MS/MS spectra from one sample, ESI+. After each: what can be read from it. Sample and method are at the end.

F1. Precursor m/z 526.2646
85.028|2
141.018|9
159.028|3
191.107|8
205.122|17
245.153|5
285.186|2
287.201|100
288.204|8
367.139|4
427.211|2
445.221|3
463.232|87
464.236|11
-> Likely formula C26H36O10 ([M+NH4]+, ion C26H40NO10+). Likely class: Prenol lipids. (p = 0.92).
Peaks:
  463.232 C25H35O8+
  367.139 C18H23O8+
  287.201 C19H27O2+
  245.153 C16H21O2+
  205.122 C13H17O2+
  191.107 C12H15O2+
  141.018 C6H5O4+

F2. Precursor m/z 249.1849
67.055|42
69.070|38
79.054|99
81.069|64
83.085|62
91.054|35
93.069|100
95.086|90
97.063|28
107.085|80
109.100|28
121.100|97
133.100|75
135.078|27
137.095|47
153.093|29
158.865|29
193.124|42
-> The ion is C16H25O2+. (p = 1.00).
Peaks:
  137.095 C9H13O+
  133.100 C10H13+
  109.100 C8H13+
  107.085 C8H11+
  95.086 C7H11+
  93.069 C7H9+
  91.054 C7H7+
  83.085 C6H11+
  81.069 C6H9+
  79.054 C6H7+
  69.070 C5H9+
  67.055 C5H7+

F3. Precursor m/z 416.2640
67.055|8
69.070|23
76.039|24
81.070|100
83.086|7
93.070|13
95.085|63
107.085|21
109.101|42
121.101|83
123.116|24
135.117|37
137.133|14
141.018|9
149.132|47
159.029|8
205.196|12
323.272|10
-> The ion is C21H38NO7+. (p = 0.98).
Peaks:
  205.196 C15H25+
  159.029 C6H7O5+
  149.132 C11H17+
  141.018 C6H5O4+
  137.133 C10H17+
  135.117 C10H15+
  123.116 C9H15+
  121.101 C9H13+
  109.101 C8H13+
  107.085 C8H11+
  95.085 C7H11+
  93.070 C7H9+
  83.086 C6H11+
  81.070 C6H9+
  69.070 C5H9+
  67.055 C5H7+

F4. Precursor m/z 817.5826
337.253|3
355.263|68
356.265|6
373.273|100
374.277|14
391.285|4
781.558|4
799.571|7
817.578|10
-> The ion is C48H81O10+. (p = 1.00).
Peaks:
  817.578 C48H81O10+ precursor
  799.571 C48H79O9+
  781.558 C48H77O8+
  373.273 C24H37O3+
  355.263 C24H35O2+
Structure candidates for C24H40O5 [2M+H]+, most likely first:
  cholic acid, CC(CCC(=O)O)C1CCC2C3C(O)CC4CC(O)CCC4(C)C3CC(O)C12C (0.30)
  not listed (0.70)

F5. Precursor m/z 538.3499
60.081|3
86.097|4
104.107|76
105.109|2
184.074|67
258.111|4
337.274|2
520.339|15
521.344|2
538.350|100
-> [M+H]+ of LPC 18:1;O, C26H52NO8P. (p = 0.91).
Peaks:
  538.350 C26H53NO8P+ precursor
  520.339 C26H51NO7P+
  258.111 C15H16NO3+
  184.074 C5H15NO4P+
  104.107 C5H14NO+
  86.097 C5H12N+
  60.081 C3H10N+

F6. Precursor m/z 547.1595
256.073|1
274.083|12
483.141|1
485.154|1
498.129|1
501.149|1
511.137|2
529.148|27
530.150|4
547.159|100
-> Likely formula C30H26O10 ([M+H]+, ion C30H27O10+). Likely class: Naphthopyrans. (p = 0.99).
Peaks:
  547.159 C30H27O10+ precursor
  529.148 C30H25O9+
  511.137 C30H23O8+
  274.083 C15H14O5+•
Structure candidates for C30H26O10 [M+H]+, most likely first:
  Chaetochromin, CC1Oc2cc3c(-c4c(O)cc(O)c5c(O)c6c(cc45)OC(C)C(C)C6=O)c(O)cc(O)c3c(O)c2C(=O)C1C (0.30)
  Vioxanthin, COc1cc2cc3c(c(O)c2c(O)c1-c1c(OC)cc2cc4c(c(O)c2c1O)C(=O)OC(C)C4)C(=O)OC(C)C3 (0.21)
  Pigmentosin A, COc1cc(O)c2c(O)c3c(cc2c1-c1c(OC)cc(O)c2c(O)c4c(cc12)CC(C)OC4=O)CC(C)OC3=O (0.19)
  CC1(O)CC(=O)c2c(cc3c(-c4c(O)cc(O)c5c(O)c6c(cc45)CC(C)(O)CC6=O)c(O)cc(O)c3c2O)C1 (0.04)
  not listed (0.26)

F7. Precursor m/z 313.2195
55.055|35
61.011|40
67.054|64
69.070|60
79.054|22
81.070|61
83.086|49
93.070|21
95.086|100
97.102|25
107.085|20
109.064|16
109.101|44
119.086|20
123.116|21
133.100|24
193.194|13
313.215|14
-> Level 4: C18H33O2S+.
Peaks:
  193.194 C14H25+
  123.116 C9H15+
  119.086 C9H11+
  109.101 C8H13+
  109.064 C7H9O+
  107.085 C8H11+
  97.102 C7H13+
  95.086 C7H11+
  93.070 C7H9+
  83.086 C6H11+
  81.070 C6H9+
  79.054 C6H7+
  69.070 C5H9+
  67.054 C5H7+
  61.011 C2H5S+
  55.055 C4H7+

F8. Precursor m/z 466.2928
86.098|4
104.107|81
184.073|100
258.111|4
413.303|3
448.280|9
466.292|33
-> [M+H]+ of LPC 14:1, C22H44NO7P (rule-based lipid annotation).
Peaks:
  466.292 C22H45NO7P+ precursor
  258.111 C8H21NO6P+
  184.073 C5H15NO4P+
  104.107 C5H14NO+

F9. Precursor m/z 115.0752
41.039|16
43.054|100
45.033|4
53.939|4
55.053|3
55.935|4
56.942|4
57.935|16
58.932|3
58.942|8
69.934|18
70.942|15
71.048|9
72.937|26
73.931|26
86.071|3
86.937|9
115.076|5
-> The ion is C6H11O2+. (p = 0.95).
Peaks:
  115.076 C6H11O2+ precursor
  71.048 C4H7O+
  43.054 C3H7+
  41.039 C3H5+

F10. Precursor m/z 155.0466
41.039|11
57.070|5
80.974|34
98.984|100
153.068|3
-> Likely formula C4H11O4P ([M+H]+, ion C4H12O4P+). Likely class: Organic phosphoric acids and derivatives. (p = 0.93).
Peaks:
  98.984 H4O4P+
  80.974 H2O3P+
  57.070 C4H9+
  41.039 C3H5+
Structure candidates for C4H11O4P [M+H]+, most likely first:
  butyl dihydrogen phosphate, CCCCOP(=O)(O)O (0.24)
  2-methylpropyl dihydrogen phosphate, CC(C)COP(=O)(O)O (0.04)
  Diethyl hydrogen phosphate, CCOP(=O)(O)OCC (0.04)
  not listed (0.68)

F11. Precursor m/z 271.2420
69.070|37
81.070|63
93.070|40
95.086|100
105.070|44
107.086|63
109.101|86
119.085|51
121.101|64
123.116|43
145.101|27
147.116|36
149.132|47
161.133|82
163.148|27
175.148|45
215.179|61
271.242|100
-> The ion is C20H31+. (p = 1.00).
Peaks:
  271.242 C20H31+ precursor
  215.179 C16H23+
  175.148 C13H19+
  163.148 C12H19+
  161.133 C12H17+
  149.132 C11H17+
  147.116 C11H15+
  145.101 C11H13+
  123.116 C9H15+
  121.101 C9H13+
  119.085 C9H11+
  109.101 C8H13+
  107.086 C8H11+
  105.070 C8H9+
  95.086 C7H11+
  93.070 C7H9+
  81.070 C6H9+
  69.070 C5H9+

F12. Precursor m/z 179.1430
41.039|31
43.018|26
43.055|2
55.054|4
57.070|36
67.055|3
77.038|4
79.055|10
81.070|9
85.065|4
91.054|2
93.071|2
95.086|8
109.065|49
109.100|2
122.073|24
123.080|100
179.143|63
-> The ion is C12H19O+. (p = 1.00).
Peaks:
  179.143 C12H19O+ precursor
  123.080 C8H11O+
  122.073 C8H10O+•
  109.065 C7H9O+
  95.086 C7H11+
  85.065 C5H9O+
  81.070 C6H9+
  79.055 C6H7+
  77.038 C6H5+
  57.070 C4H9+
  55.054 C4H7+
  43.018 C2H3O+
  41.039 C3H5+

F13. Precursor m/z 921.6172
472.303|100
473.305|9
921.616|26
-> The ion is C52H86N2NaO10+. Likely class: Steroids and steroid derivatives. (p = 0.99).
Peaks:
  921.616 C52H86N2NaO10+ precursor
  472.303 C26H43NNaO5+

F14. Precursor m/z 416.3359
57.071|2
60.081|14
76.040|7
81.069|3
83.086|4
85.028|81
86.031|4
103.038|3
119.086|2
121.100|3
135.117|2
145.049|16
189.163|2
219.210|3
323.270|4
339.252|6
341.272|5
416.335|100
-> [M+H]+ of CAR 16:0;O, C23H45NO5 (rule-based lipid annotation).
Peaks:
  416.335 C23H46NO5+ precursor
  339.252 C20H35O4+
  145.049 C6H9O4+
  85.028 C4H5O2+
  83.086 C6H11+
  76.040 C2H6NO2+
  60.081 C3H10N+

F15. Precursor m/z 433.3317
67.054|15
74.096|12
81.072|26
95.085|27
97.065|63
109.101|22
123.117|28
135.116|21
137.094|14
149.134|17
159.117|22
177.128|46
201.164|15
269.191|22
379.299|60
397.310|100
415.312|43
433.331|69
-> The ion is C27H45O4+. (p = 0.99).
Peaks:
  433.331 C27H45O4+ precursor
  397.310 C27H41O2+
  379.299 C27H39O+
  201.164 C15H21+
  177.128 C12H17O+
  159.117 C12H15+
  123.117 C9H15+
  109.101 C8H13+
  97.065 C6H9O+
  95.085 C7H11+
  67.054 C5H7+

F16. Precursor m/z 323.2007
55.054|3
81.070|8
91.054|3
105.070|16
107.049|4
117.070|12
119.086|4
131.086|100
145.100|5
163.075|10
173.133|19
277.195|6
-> The ion is C22H27O2+. (p = 0.99).
Peaks:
  277.195 C21H25+
  173.133 C13H17+
  163.075 C10H11O2+
  131.086 C10H11+
  117.070 C9H9+
  105.070 C8H9+
  81.070 C6H9+

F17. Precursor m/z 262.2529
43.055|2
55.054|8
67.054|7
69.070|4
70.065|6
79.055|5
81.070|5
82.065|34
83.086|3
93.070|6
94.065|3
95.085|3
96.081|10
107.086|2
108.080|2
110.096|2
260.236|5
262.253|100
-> The ion is C18H32N+. (p = 0.97).
Peaks:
  262.253 C18H32N+ precursor
  110.096 C7H12N+
  108.080 C7H10N+
  107.086 C8H11+
  96.081 C6H10N+
  95.085 C7H11+
  94.065 C6H8N+
  93.070 C7H9+
  83.086 C6H11+
  82.065 C5H8N+
  81.070 C6H9+
  79.055 C6H7+
  70.065 C4H8N+
  69.070 C5H9+
  67.054 C5H7+
  55.054 C4H7+
  43.055 C3H7+

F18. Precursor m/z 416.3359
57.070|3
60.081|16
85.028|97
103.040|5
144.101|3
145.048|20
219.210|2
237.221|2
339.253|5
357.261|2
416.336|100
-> Fragments are those of a acylcarnitine. Mass fits CAR 16:0;O, C23H45NO5, as [M+H]+.
Peaks:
  416.336 C23H46NO5+ precursor
  339.253 C20H35O4+
  145.048 C6H9O4+
  103.040 C4H7O3+
  85.028 C4H5O2+
  60.081 C3H10N+

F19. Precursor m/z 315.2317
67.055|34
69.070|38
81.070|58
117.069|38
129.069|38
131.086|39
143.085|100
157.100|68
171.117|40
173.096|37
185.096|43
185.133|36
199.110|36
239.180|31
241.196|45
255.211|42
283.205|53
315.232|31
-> The ion is C21H31O2+. (p = 0.99).
Peaks:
  315.232 C21H31O2+ precursor
  283.205 C20H27O+
  255.211 C19H27+
  185.133 C14H17+
  185.096 C13H13O+
  173.096 C12H13O+
  171.117 C13H15+
  157.100 C12H13+
  143.085 C11H11+
  131.086 C10H11+
  129.069 C10H9+
  117.069 C9H9+
  81.070 C6H9+
  69.070 C5H9+

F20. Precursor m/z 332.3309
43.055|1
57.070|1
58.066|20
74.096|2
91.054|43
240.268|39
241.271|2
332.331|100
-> The ion is C23H42N+. Likely class: Benzene and substituted derivatives. (p = 1.00).
Peaks:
  332.331 C23H42N+ precursor
  240.268 C16H34N+
  91.054 C7H7+
  74.096 C4H12N+
  58.066 C3H8N+

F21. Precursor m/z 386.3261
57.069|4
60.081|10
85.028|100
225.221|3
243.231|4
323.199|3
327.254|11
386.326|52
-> acylcarnitine; CAR 15:0; C22H43NO4; [M+H]+.
Peaks:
  386.326 C22H44NO4+ precursor
  327.254 C19H35O4+
  85.028 C4H5O2+
  60.081 C3H10N+

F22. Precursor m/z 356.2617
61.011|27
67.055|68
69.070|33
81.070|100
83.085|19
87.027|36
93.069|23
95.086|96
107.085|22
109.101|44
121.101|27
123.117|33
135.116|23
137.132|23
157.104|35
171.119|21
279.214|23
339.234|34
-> Best formula C20H37NO2S as [M+H]+; not identified further.
Peaks:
  339.234 C20H35O2S+
  279.214 C18H31S+
  157.104 C9H17S+
  137.132 C10H17+
  135.116 C10H15+
  123.117 C9H15+
  121.101 C9H13+
  109.101 C8H13+
  107.085 C8H11+
  95.086 C7H11+
  93.069 C7H9+
  87.027 C4H7S+
  83.085 C6H11+
  81.070 C6H9+
  69.070 C5H9+
  67.055 C5H7+
  61.011 C2H5S+

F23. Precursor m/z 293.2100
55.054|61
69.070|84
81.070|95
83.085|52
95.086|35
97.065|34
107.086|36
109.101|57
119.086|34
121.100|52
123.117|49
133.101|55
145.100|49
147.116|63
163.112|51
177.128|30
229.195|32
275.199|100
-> The ion is C18H29O3+. (p = 1.00).
Peaks:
  275.199 C18H27O2+
  229.195 C17H25+
  177.128 C12H17O+
  163.112 C11H15O+
  147.116 C11H15+
  133.101 C10H13+
  123.117 C9H15+
  121.100 C9H13+
  119.086 C9H11+
  109.101 C8H13+
  107.086 C8H11+
  97.065 C6H9O+
  95.086 C7H11+
  83.085 C6H11+
  81.070 C6H9+
  69.070 C5H9+
  55.054 C4H7+

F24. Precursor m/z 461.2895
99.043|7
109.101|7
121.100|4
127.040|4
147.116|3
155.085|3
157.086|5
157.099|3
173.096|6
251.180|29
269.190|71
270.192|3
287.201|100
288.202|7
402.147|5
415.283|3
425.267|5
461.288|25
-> Likely formula C27H40O6 ([M+H]+, ion C27H41O6+). Likely class: Steroids and steroid derivatives. (p = 0.97).
Peaks:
  461.288 C27H41O6+ precursor
  425.267 C27H37O4+
  287.201 C19H27O2+
  269.190 C19H25O+
  251.180 C19H23+
  173.096 C12H13O+
  157.086 C8H13O3+
  109.101 C8H13+
  99.043 C5H7O2+

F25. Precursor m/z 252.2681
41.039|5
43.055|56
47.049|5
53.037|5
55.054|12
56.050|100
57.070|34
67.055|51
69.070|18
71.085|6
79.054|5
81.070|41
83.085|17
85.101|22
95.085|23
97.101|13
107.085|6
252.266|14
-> The ion is C17H34N+. (p = 0.97).
Peaks:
  252.266 C17H34N+ precursor
  107.085 C8H11+
  97.101 C7H13+
  95.085 C7H11+
  85.101 C6H13+
  83.085 C6H11+
  81.070 C6H9+
  79.054 C6H7+
  71.085 C5H11+
  69.070 C5H9+
  67.055 C5H7+
  57.070 C4H9+
  56.050 C3H6N+
  55.054 C4H7+
  43.055 C3H7+
  41.039 C3H5+

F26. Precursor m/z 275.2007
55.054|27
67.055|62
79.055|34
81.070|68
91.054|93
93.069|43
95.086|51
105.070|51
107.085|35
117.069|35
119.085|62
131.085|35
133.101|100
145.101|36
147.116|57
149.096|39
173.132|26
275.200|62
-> The ion is C18H27O2+. Likely class: Fatty Acyls. (p = 1.00).
Peaks:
  275.200 C18H27O2+ precursor
  173.132 C13H17+
  149.096 C10H13O+
  147.116 C11H15+
  145.101 C11H13+
  133.101 C10H13+
  131.085 C10H11+
  119.085 C9H11+
  117.069 C9H9+
  107.085 C8H11+
  105.070 C8H9+
  95.086 C7H11+
  93.069 C7H9+
  91.054 C7H7+
  81.070 C6H9+
  79.055 C6H7+
  67.055 C5H7+
  55.054 C4H7+

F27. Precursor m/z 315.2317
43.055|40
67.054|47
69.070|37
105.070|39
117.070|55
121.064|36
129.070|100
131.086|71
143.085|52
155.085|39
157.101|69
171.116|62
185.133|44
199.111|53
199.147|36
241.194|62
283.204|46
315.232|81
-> The ion is C21H31O2+. (p = 1.00).
Peaks:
  315.232 C21H31O2+ precursor
  241.194 C18H25+
  199.147 C15H19+
  199.111 C14H15O+
  185.133 C14H17+
  171.116 C13H15+
  157.101 C12H13+
  155.085 C12H11+
  143.085 C11H11+
  131.086 C10H11+
  129.070 C10H9+
  121.064 C8H9O+
  117.070 C9H9+
  105.070 C8H9+
  69.070 C5H9+
  67.054 C5H7+
  43.055 C3H7+

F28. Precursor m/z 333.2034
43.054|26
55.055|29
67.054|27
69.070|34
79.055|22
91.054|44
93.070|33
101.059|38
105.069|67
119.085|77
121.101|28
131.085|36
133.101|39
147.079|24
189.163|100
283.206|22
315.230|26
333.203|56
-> Likely formula C18H30O4 ([M+Na]+, ion C18H30NaO4+). Another ion of the same compound would help confirm this. (p = 0.90).
Peaks:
  333.203 C18H30NaO4+ precursor
  189.163 C14H21+
  147.079 C10H11O+
  133.101 C10H13+
  131.085 C10H11+
  121.101 C9H13+
  119.085 C9H11+
  105.069 C8H9+
  101.059 C5H9O2+
  93.070 C7H9+
  91.054 C7H7+
  79.055 C6H7+
  69.070 C5H9+
  67.054 C5H7+
  55.055 C4H7+
  43.054 C3H7+

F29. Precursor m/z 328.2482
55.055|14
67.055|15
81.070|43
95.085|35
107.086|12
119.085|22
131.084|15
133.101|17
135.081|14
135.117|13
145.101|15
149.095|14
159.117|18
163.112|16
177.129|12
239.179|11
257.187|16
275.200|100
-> Likely formula C18H30O4 ([M+NH4]+, ion C18H34NO4+). (p = 0.94).
Peaks:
  275.200 C18H27O2+
  239.179 C18H23+
  163.112 C11H15O+
  159.117 C12H15+
  149.095 C10H13O+
  145.101 C11H13+
  135.117 C10H15+
  133.101 C10H13+
  131.084 C10H11+
  119.085 C9H11+
  107.086 C8H11+
  95.085 C7H11+
  81.070 C6H9+
  67.055 C5H7+
  55.055 C4H7+

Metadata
Organism: Homo sapiens
Acquired on: 6545 Q-TOF LC/MS
Dose: 20 uL injection
Title: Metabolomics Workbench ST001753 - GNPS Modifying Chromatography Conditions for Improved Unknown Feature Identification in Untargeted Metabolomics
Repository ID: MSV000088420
